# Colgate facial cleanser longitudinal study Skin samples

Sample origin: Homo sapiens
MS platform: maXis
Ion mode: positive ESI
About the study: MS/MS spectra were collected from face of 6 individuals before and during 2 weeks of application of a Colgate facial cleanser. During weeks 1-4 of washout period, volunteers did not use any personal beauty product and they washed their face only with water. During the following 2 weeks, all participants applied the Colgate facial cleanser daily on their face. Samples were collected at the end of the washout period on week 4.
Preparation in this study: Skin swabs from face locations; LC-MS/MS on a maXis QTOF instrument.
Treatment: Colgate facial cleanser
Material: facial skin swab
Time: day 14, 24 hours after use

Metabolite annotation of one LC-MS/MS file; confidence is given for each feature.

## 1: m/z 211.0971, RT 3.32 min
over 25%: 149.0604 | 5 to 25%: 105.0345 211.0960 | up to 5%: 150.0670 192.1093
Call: Composition C11H15O4+; not identified further. Estimated probability 1.00.
Assigned peaks: 211.0960: C11H15O4+ precursor; 149.0604: C9H9O2+ (loss of C2H6O2); 105.0345: C7H5O+

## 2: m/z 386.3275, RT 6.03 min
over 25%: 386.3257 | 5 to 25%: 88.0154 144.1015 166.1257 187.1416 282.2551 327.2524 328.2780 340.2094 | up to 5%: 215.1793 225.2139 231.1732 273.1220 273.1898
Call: acylcarnitine; CAR 15:0; C22H43NO4; [M+H]+. Branching and the place of the chain on the backbone are not determined.
Assigned peaks: 386.3257: C22H44NO4+ precursor; 327.2524: C19H35O4+ (loss of C3H9N); 144.1015: C7H14NO2+

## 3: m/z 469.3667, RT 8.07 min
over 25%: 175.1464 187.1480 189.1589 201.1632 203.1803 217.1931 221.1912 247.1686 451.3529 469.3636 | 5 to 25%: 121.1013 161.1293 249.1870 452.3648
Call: Composition C31H49O3+; not identified further. Estimated probability 0.99.
Chance of each structure for C31H48O3 [M+H]+: 0.07 methyl betulonate, C=C(C)C1CCC2(C(=O)OC)CCC3(C)C(CCC4C5(C)CCC(=O)C(C)(C)C5CCC43C)C12; 0.04 Methyl oleanonate, COC(=O)C12CCC(C)(C)CC1C1=CCC3C4(C)CCC(=O)C(C)(C)C4CCC3(C)C1(C)CC2; 0.89 other
Assigned peaks: 451.3529: C31H47O2+ (loss of H2O); 247.1686: C16H23O2+; 221.1912: C15H25O+; 217.1931: C16H25+; 203.1803: C15H23+; 201.1632: C15H21+; 187.1480: C14H19+; 121.1013: C9H13+

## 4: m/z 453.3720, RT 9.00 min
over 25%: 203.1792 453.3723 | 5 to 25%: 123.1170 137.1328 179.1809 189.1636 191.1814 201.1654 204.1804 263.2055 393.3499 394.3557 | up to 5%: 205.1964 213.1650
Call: Composition C31H49O2+; not identified further. Estimated probability 0.99.
Assigned peaks: 453.3723: C31H49O2+ precursor; 393.3499: C29H45+ (loss of C2H4O2); 213.1650: C16H21+; 205.1964: C15H25+; 203.1792: C15H23+; 189.1636: C14H21+; 137.1328: C10H17+; 123.1170: C9H15+
